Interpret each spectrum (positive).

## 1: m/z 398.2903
161.0962(100) = C11H13O+
117.0699(76) = C9H9+
133.1012(68)
91.0543(59) = C7H7+
131.0856(52) = C10H11+
183.1169(51) = C14H15+
201.1274(50) = C14H17O+ (C8H23NO4 lost)
157.1013(45) = C12H13+
159.1169(40) = C12H15+
119.0856(37) = C9H11+
93.0700(36) = C7H9+
169.1012(36) = C13H13+
145.1013(36)
143.0856(34) = C11H11+
105.0699(33) = C8H9+
79.0545(31) = C6H7+
129.0699(30) = C10H9+
141.0699(29) = C11H9+
173.1326(26) = C13H17+
107.0855(25) = C8H11+
187.1118(24) = C13H15O+
121.1012(24)
The ion is C22H40NO5+. Retention 9.7 min.

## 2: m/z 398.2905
99.0441(100) = C5H7O2+
131.0703(77) = C6H11O3+
101.0598(41) = C5H9O2+
131.0856(41) = C10H11+
93.0700(39) = C7H9+
117.0699(39) = C9H9+
91.0543(34) = C7H7+
145.1012(31)
121.0648(30) = C8H9O+
79.0544(28) = C6H7+
129.0698(27) = C10H9+
81.0701(26) = C6H9+
119.0856(25) = C9H11+
187.1481(25) = C14H19+
105.0699(25) = C8H9+
143.0856(24) = C11H11+
159.1169(24) = C12H15+
133.1012(23)
153.0910(23) = C9H13O2+
157.1013(22) = C12H13+
183.1169(21) = C14H15+
169.1012(20) = C13H13+
Likely formula C22H36O5 ([M+NH4]+, ion C22H40NO5+). Likely class: Fatty Acyls. Retention 9.8 min.

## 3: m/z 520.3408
184.0735(100) = C5H15NO4P+
104.1071(83) = C5H14NO+
86.0966(21) = C5H12N+
502.3295(8) = C26H49NO6P+ (H2O lost)
124.9998(7) = C2H6O4P+
81.0701(6) = C6H9+
95.0856(6) = C7H11+
236.1494(5)
109.1012(5) = C8H13+
93.0700(5) = C7H9+
121.1013(5)
107.0856(5) = C8H11+
119.0854(5) = C9H11+
105.0700(4) = C8H9+
109.0649(4)
133.1012(4)
135.0806(3)
159.1172(3)
123.1168(3)
145.1016(3)
79.0544(3)
[M+H]+ of LPC 18:2, C26H50NO7P (rule-based lipid annotation). Retention 9.9 min.

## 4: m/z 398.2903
99.0442(100) = C5H7O2+
131.0704(81) = C6H11O3+
101.0598(43) = C5H9O2+
131.0853(30) = C10H11+
187.1483(27) = C14H19+
117.0700(26) = C9H9+
145.1013(25)
129.0549(23) = C6H9O3+
91.0543(21) = C7H7+
93.0700(20) = C7H9+
119.0856(19) = C9H11+
129.0698(18) = C10H9+
105.0700(18) = C8H9+
133.1013(17)
81.0701(16) = C6H9+
143.0857(16) = C11H11+
95.0856(15) = C7H11+
159.1171(14) = C12H15+
157.1012(14) = C12H13+
107.0856(13) = C8H11+
171.1169(13) = C13H15+
169.1011(13) = C13H13+
The ion is C22H40NO5+. Retention 9.9 min.

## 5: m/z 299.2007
299.2004(100) = C20H27O2+ precursor
229.1225(32) = C15H17O2+ (C5H10 lost)
187.1119(30) = C13H15O+ (C7H12O lost)
281.1900(28) = C20H25O+ (H2O lost)
171.1169(26) = C13H15+ (C7H12O2 lost)
169.1013(25) = C13H13+ (C7H14O2 lost)
157.1013(23) = C12H13+ (C8H14O2 lost)
183.1169(22) = C14H15+ (C6H12O2 lost)
117.0699(22) = C9H9+ (C11H18O2 lost)
129.0699(22) = C10H9+ (C10H18O2 lost)
143.0856(21) = C11H11+ (C9H16O2 lost)
131.0856(21) = C10H11+ (C10H16O2 lost)
185.0963(21) = C13H13O+ (C7H14O lost)
97.0649(19) = C6H9O+
185.1324(18) = C14H17+ (C6H10O2 lost)
145.1013(17)
159.1169(16) = C12H15+ (C8H12O2 lost)
211.1120(16) = C15H15O+ (C5H12O lost)
197.1326(15) = C15H17+ (C5H10O2 lost)
105.0699(15) = C8H9+ (C12H18O2 lost)
119.0856(15) = C9H11+ (C11H16O2 lost)
91.0543(15) = C7H7+
The ion is C20H27O2+. Retention 10.0 min.

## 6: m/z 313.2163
313.2166(100) = C21H29O2+ precursor
281.1903(54) = C20H25O+ (CH4O lost)
157.1014(37) = C12H13+ (C9H16O2 lost)
143.0858(36) = C11H11+ (C10H18O2 lost)
129.0700(35) = C10H9+ (C11H20O2 lost)
263.1819(31)
171.1171(31) = C13H15+ (C8H14O2 lost)
169.1013(31) = C13H13+ (C8H16O2 lost)
197.1326(30) = C15H17+ (C6H12O2 lost)
183.1170(29) = C14H15+ (C7H14O2 lost)
239.1801(28) = C18H23+ (C3H6O2 lost)
95.0856(27) = C7H11+
155.0856(26) = C12H11+ (C9H18O2 lost)
81.0702(26) = C6H9+
131.0856(26) = C10H11+ (C11H18O2 lost)
91.0544(25) = C7H7+
133.1014(24)
119.0857(24) = C9H11+ (C12H18O2 lost)
93.0700(24) = C7H9+
185.1325(24) = C14H17+ (C7H12O2 lost)
105.0700(23) = C8H9+
117.0700(21) = C9H9+ (C12H20O2 lost)
The ion is C21H29O2+. Retention 10.0 min.

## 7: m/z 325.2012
209.1172(100) = C12H17O3+ (C6H12O2 lost)
237.1122(89) = C13H17O4+ (C5H12O lost)
269.1383(18) = C14H21O5+ (C4H8 lost)
153.0546(8) = C8H9O3+ (C10H20O2 lost)
293.1747(8) = C17H25O4+ (CH4O lost)
191.1066(5) = C12H15O2+ (C6H14O3 lost)
181.0495(5) = C9H9O4+ (C9H20O lost)
111.0440(5) = C6H7O2+
325.2010(5) = C18H29O5+ precursor
Best ion formula, uncertain: C18H29O5+. Retention 10.0 min.

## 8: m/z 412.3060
145.1013(100)
131.0856(97) = C10H11+
93.0700(86) = C7H9+
169.1013(83) = C13H13+
143.0857(79) = C11H11+
91.0543(78) = C7H7+
95.0856(77) = C7H11+
105.0700(77) = C8H9+
129.0700(76) = C10H9+
117.0700(76) = C9H9+
119.0857(74) = C9H11+
183.1170(73) = C14H15+
107.0856(73) = C8H11+
157.1014(71) = C12H13+
81.0701(69) = C6H9+
171.1169(66) = C13H15+
133.1013(62)
79.0545(60) = C6H7+
159.1170(58) = C12H15+
187.1119(57) = C13H15O+
345.2428(57) = C22H33O3+ (CH9NO2 lost)
155.0856(52) = C12H11+
The ion is C23H42NO5+. Retention 10.0 min.

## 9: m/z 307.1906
247.1695(100) = C16H23O2+ (C2H4O2 lost)
125.0598(86) = C7H9O2+ (C11H18O2 lost)
191.1068(41) = C12H15O2+ (C6H12O2 lost)
149.0963(39) = C10H13O+ (C8H14O3 lost)
159.0807(22) = C11H11O+ (C7H16O3 lost)
107.0856(15) = C8H11+
205.1225(15) = C13H17O2+ (C5H10O2 lost)
145.1013(12)
215.1433(11) = C15H19O+ (C3H8O3 lost)
159.1170(10) = C12H15+ (C6H12O4 lost)
83.0857(10) = C6H11+
109.1013(9) = C8H13+ (C10H14O4 lost)
135.0806(9) = C9H11O+ (C9H16O3 lost)
189.1275(9) = C13H17O+ (C5H10O3 lost)
119.0856(8) = C9H11+ (C9H16O4 lost)
163.1120(8) = C11H15O+ (C7H12O3 lost)
187.1482(7) = C14H19+ (C4H8O4 lost)
173.1328(7) = C13H17+ (C5H10O4 lost)
133.1013(6)
187.1119(6) = C13H15O+ (C5H12O3 lost)
85.0650(6) = C5H9O+
95.0857(6) = C7H11+
The ion is C18H27O4+. Retention 10.0 min.

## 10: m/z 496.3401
184.0735(100) = C5H15NO4P+
104.1071(88) = C5H14NO+
496.3403(19) = C24H51NO7P+ precursor
86.0966(18) = C5H12N+
478.3300(9) = C24H49NO6P+ (H2O lost)
125.0000(7) = C2H6O4P+
[M+H]+ of LPC 16:0, C24H50NO7P (rule-based lipid annotation). Retention 10.0 min.

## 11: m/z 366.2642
149.0963(100) = C10H13O+
145.1013(41)
107.0493(35) = C7H7O+
131.0857(32) = C10H11+
93.0700(32) = C7H9+
183.1170(30) = C14H15+ (C7H21NO4 lost)
91.0543(29) = C7H7+
121.1013(27)
119.0857(27) = C9H11+
169.1013(27) = C13H13+ (C8H23NO4 lost)
105.0700(27) = C8H9+
107.0856(26) = C8H11+
79.0545(26) = C6H7+
81.0701(26) = C6H9+
117.0700(25) = C9H9+
187.1120(24) = C13H15O+ (C8H21NO3 lost)
159.1170(22) = C12H15+
129.0700(21) = C10H9+
143.0857(20) = C11H11+
97.0649(19) = C6H9O+
95.0856(19) = C7H11+
201.1275(19) = C14H17O+ (C7H19NO3 lost)
Likely formula C21H32O4 ([M+NH4]+, ion C21H36NO4+). Retention 10.0 min.

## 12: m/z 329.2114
117.0548(100) = C5H9O3+
329.2115(42) = C21H29O3+ precursor
81.0701(36) = C6H9+
95.0857(34) = C7H11+
121.1014(31)
105.0701(28) = C8H9+
93.0700(27) = C7H9+
131.0857(26) = C10H11+ (C11H18O3 lost)
133.1013(25)
107.0857(24) = C8H11+
91.0543(23) = C7H7+
79.0545(23) = C6H7+
135.1168(21) = C10H15+ (C11H14O3 lost)
119.0857(21) = C9H11+
129.0700(18) = C10H9+
117.0692(18) = C9H9+
143.0858(17) = C11H11+ (C10H18O3 lost)
109.1015(17) = C8H13+
219.2112(17)
145.1013(16)
297.1853(16) = C20H25O2+ (CH4O lost)
169.1012(16) = C13H13+ (C8H16O3 lost)
The ion is C21H29O3+. Retention 10.1 min.

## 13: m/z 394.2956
93.0700(100) = C7H9+
107.0857(90) = C8H11+
135.0805(82) = C9H11O+
81.0701(72) = C6H9+
119.0857(67) = C9H11+
79.0546(63) = C6H7+
121.1013(63)
109.1014(61) = C8H13+
149.0964(60) = C10H13O+
133.1011(56)
105.0701(55) = C8H9+
95.0857(50) = C7H11+
299.2007(49) = C20H27O2+ (C3H13NO2 lost)
145.1014(47)
151.0968(46) = C6H15O4+
131.0859(46) = C10H11+
91.0544(44) = C7H7+
89.0599(43)
117.0698(41) = C9H9+
331.2272(40) = C21H31O3+ (C2H9NO lost)
345.2060(40)
161.0963(40) = C11H13O+
Likely formula C23H36O4 ([M+NH4]+, ion C23H40NO4+). Retention 10.1 min.

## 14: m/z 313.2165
313.2164(100) = C21H29O2+ precursor
263.1797(58) = C20H23+ (CH6O2 lost)
281.1897(57) = C20H25O+ (CH4O lost)
98.9843(45)
143.0856(45) = C11H11+ (C10H18O2 lost)
129.0700(35) = C10H9+ (C11H20O2 lost)
157.1013(35) = C12H13+ (C9H16O2 lost)
171.1170(34) = C13H15+ (C8H14O2 lost)
183.1169(31) = C14H15+ (C7H14O2 lost)
239.1796(31) = C18H23+ (C3H6O2 lost)
197.1327(30) = C15H17+ (C6H12O2 lost)
185.1326(27) = C14H17+ (C7H12O2 lost)
169.1013(26) = C13H13+ (C8H16O2 lost)
145.1013(25)
117.0699(24) = C9H9+ (C12H20O2 lost)
95.0856(24) = C7H11+
81.0701(23) = C6H9+
91.0543(22) = C7H7+
221.1328(22)
131.0856(21) = C10H11+ (C11H18O2 lost)
119.0856(20) = C9H11+ (C12H18O2 lost)
211.1118(20) = C15H15O+ (C6H14O lost)
The ion is C21H29O2+. Retention 10.1 min.

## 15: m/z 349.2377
117.0699(100) = C9H9+
101.0598(98) = C5H9O2+
91.0543(90) = C7H7+
131.0856(90) = C10H11+
129.0546(81) = C6H9O3+
93.0700(77) = C7H9+
119.0856(71) = C9H11+
145.1013(68)
129.0699(64) = C10H9+
81.0701(63) = C6H9+
143.0856(59) = C11H11+
105.0700(58) = C8H9+
183.1169(56) = C14H15+ (C7H18O4 lost)
133.1012(55)
79.0545(54) = C6H7+
95.0856(52) = C7H11+
107.0856(52) = C8H11+
187.1482(51) = C14H19+ (C7H14O4 lost)
299.2003(50) = C20H27O2+ (CH6O2 lost)
157.1013(48) = C12H13+ (C9H20O4 lost)
99.0442(48) = C5H7O2+
169.1013(48) = C13H13+ (C8H20O4 lost)
The ion is C21H33O4+. Retention 10.1 min.

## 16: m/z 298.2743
95.0856(100) = C7H11+
97.1013(88) = C7H13+
109.1013(80) = C8H13+ (C10H23NO2 lost)
83.0857(70) = C6H11+
81.0701(68) = C6H9+
263.2371(50) = C18H31O+ (H2O + NH3 lost)
123.1169(40) = C9H15+ (C9H21NO2 lost)
111.1169(34) = C8H15+ (C10H21NO2 lost)
298.2743(33) = C18H36NO2+ precursor
281.2479(26) = C18H33O2+ (NH3 lost)
149.1326(24) = C11H17+ (C7H19NO2 lost)
245.2266(22) = C18H29+ (2 H2O + NH3 lost)
135.1169(22) = C10H15+ (C8H21NO2 lost)
235.2421(18) = C17H31+ (CH5NO2 lost)
121.1013(17)
163.1483(15) = C12H19+ (C6H17NO2 lost)
137.1326(15) = C10H17+ (C8H19NO2 lost)
85.0650(14) = C5H9O+
107.0856(13) = C8H11+ (C10H25NO2 lost)
161.1326(12) = C12H17+ (C6H19NO2 lost)
93.0700(12) = C7H9+
125.1325(11) = C9H17+ (C9H19NO2 lost)
The ion is C18H36NO2+. Retention 10.2 min.

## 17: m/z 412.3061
117.0700(100) = C9H9+
161.0962(88) = C11H13O+
183.1169(87) = C14H15+
91.0543(85) = C7H7+
131.0857(73) = C10H11+
143.0856(70) = C11H11+
129.0700(70) = C10H9+
145.1012(69)
119.0856(68) = C9H11+
105.0700(65) = C8H9+
159.1170(63) = C12H15+
157.1014(63) = C12H13+
81.0701(60) = C6H9+
93.0700(58) = C7H9+
133.1013(55)
141.0699(54) = C11H9+
171.1169(52) = C13H15+
169.1013(49) = C13H13+
201.1276(46) = C14H17O+
95.0857(45) = C7H11+
79.0545(45) = C6H7+
107.0856(43) = C8H11+
The ion is C23H42NO5+. Retention 10.2 min.

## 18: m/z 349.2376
119.0856(100) = C9H11+
91.0543(52) = C7H7+
129.0547(48) = C6H9O3+
93.0700(46) = C7H9+
81.0701(45) = C6H9+
107.0856(44) = C8H11+
117.0700(42) = C9H9+
131.0857(41) = C10H11+
169.1013(40) = C13H13+ (C8H20O4 lost)
129.0699(39) = C10H9+
95.0856(38) = C7H11+
105.0700(37) = C8H9+
143.0857(37) = C11H11+
313.2165(36) = C21H29O2+ (2 H2O lost)
79.0545(36) = C6H7+
133.1013(35)
145.1013(35)
147.0653(35) = C6H11O4+
121.1013(35)
111.0442(34) = C6H7O2+
147.1169(33) = C11H15+
101.0598(33) = C5H9O2+
The ion is C21H33O4+. Retention 10.2 min.

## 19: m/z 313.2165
281.1902(100) = C20H25O+ (CH4O lost)
129.0699(57) = C10H9+ (C11H20O2 lost)
143.0857(54) = C11H11+ (C10H18O2 lost)
313.2154(53) = C21H29O2+ precursor
263.1797(49) = C20H23+ (CH6O2 lost)
157.1014(45) = C12H13+ (C9H16O2 lost)
169.1013(41) = C13H13+ (C8H16O2 lost)
171.1169(40) = C13H15+ (C8H14O2 lost)
117.0700(35) = C9H9+ (C12H20O2 lost)
183.1170(35) = C14H15+ (C7H14O2 lost)
155.0857(33) = C12H11+ (C9H18O2 lost)
95.0857(33) = C7H11+
131.0856(33) = C10H11+ (C11H18O2 lost)
109.0649(32) = C7H9O+
197.1326(31) = C15H17+ (C6H12O2 lost)
239.1796(30) = C18H23+ (C3H6O2 lost)
81.0701(28) = C6H9+
237.1640(26) = C18H21+ (C3H8O2 lost)
91.0543(26) = C7H7+
199.1119(26) = C14H15O+ (C7H14O lost)
185.1326(26) = C14H17+ (C7H12O2 lost)
105.0700(25) = C8H9+
The ion is C21H29O2+. Retention 10.2 min.

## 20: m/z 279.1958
247.1693(100) = C16H23O2+ (CH4O lost)
201.1637(24) = C15H21+ (C2H6O3 lost)
145.1012(22)
159.1168(21) = C12H15+ (C5H12O3 lost)
191.1066(14) = C12H15O2+ (C5H12O lost)
205.1223(9) = C13H17O2+ (C4H10O lost)
219.1743(6) = C15H23O+ (C2H4O2 lost)
279.1957(4) = C17H27O3+ precursor
131.0855(4)
The ion is C17H27O3+. Retention 10.2 min.

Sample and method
Source given for the study: Ocean Environmental Samples
Instrument: Q Exactive
Method: Q Exactive
Data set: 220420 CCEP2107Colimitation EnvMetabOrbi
